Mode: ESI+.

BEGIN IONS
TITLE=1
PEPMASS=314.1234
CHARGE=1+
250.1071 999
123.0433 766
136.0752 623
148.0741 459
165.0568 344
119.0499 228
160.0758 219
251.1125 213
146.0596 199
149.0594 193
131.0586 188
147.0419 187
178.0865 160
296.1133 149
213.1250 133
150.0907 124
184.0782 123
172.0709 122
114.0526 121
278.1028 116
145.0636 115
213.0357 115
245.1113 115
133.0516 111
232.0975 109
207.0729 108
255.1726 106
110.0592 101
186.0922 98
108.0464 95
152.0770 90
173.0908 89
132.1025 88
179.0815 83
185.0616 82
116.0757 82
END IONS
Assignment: C14H20NO7+; most likely C14H19NO7 as [M+H]+. No structure assigned. Class: Carboxylic acids and derivatives. Retention 0.4 min.
Peaks: 110.0592 = C6H8NO+; 119.0499 = C8H7O+; 123.0433 = C7H7O2+; 132.1025 = C6H14NO2+; 133.0516 = C8H7NO+•; 136.0752 = C8H10NO+; 146.0596 = C9H8NO+; 149.0594 = C9H9O2+; 150.0907 = C9H12NO+; 160.0758 = C10H10NO+; 165.0568 = C12H7N+•; 178.0865 = C10H12NO2+; 232.0975 = C13H14NO3+; 250.1071 = C13H16NO4+; 278.1028 = C14H16NO5+; 296.1133 = C14H18NO6+
Chance of each structure for C14H19NO7 [M+H]+: O=C(O)C(Cc1ccc(O)cc1)NCC1(O)OCC(O)C1O (in silico) (14%); O=C(O)C(Cc1ccc(O)cc1)NCC(=O)C(O)C(O)CO (in silico) (7%); not listed (79%)

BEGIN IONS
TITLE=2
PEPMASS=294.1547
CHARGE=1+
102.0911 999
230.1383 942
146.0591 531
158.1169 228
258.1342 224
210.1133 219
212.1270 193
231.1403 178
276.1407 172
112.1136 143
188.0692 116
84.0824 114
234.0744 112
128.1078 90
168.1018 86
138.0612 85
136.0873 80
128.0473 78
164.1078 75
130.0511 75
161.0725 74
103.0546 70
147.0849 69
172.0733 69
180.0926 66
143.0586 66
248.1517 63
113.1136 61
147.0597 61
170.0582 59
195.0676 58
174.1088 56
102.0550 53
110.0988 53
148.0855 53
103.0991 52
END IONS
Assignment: The ion is C12H24NO7+. Class: Carboxylic acids and derivatives. Retention 0.4 min.
Peaks: 102.0550 = C4H8NO2+; 102.0911 = C5H12NO+; 103.0546 = C8H7+; 128.1078 = C7H14NO+; 146.0591 = C9H8NO+; 158.1169 = C8H16NO2+; 168.1018 = C9H14NO2+; 212.1270 = C11H18NO3+; 230.1383 = C11H20NO4+; 258.1342 = C12H20NO5+

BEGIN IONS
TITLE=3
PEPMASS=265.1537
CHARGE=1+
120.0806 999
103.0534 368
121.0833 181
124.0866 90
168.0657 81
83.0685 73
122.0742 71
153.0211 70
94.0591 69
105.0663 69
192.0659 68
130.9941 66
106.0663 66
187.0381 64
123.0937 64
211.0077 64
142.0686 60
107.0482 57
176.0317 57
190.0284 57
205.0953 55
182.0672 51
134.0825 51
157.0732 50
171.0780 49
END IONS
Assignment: C14H21N2O3+; most likely C14H20N2O3 as [M+H]+. No structure assigned. Class: Carboxylic acids and derivatives. Retention 1.4 min.
Peaks: 103.0534 = C8H7+; 105.0663 = C3H9N2O2+; 107.0482 = C7H7O+; 120.0806 = C8H10N+; 168.0657 = C8H10NO3+; 192.0659 = C10H10NO3+
Chance of each structure for C14H20N2O3 [M+H]+: Phenylalanylvaline, CC(C)C(NC(=O)C(N)Cc1ccccc1)C(=O)O (14%); not listed (86%)

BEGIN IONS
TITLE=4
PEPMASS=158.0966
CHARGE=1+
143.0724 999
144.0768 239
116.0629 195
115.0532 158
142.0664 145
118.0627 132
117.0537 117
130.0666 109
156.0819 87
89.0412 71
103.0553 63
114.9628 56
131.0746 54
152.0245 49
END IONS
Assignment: The ion is C11H12N+. Possibly formed in the source. Retention 1.7 min.
Peaks: 115.0532 = C9H7+; 143.0724 = C10H9N+•

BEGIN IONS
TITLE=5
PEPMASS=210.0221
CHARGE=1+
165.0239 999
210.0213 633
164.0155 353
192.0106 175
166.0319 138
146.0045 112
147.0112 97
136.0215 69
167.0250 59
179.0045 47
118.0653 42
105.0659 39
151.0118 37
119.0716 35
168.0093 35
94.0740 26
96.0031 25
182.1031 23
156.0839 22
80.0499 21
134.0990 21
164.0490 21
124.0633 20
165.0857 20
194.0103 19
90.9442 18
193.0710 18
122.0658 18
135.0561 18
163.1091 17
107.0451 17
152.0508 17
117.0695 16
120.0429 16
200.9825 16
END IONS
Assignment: C9H8NO3S+; most likely C9H7NO3S as [M+H]+. No structure assigned. Retention 2.8 min.
Peaks: 118.0653 = C8H8N+; 136.0215 = C7H6NS+; 164.0155 = C8H6NOS+; 165.0239 = C8H7NOS+•; 166.0319 = C8H8NOS+; 192.0106 = C9H6NO2S+; 210.0213 = C9H8NO3S+ (precursor)

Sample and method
Species: Mus musculus
Acquired on: impact
Study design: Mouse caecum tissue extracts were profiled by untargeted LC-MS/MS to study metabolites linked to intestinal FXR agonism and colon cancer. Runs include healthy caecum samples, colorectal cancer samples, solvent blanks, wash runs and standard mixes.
Material: caecum tissue
Extract: methanol-water (1:1)
Method: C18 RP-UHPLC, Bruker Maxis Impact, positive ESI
Health: healthy
Dataset: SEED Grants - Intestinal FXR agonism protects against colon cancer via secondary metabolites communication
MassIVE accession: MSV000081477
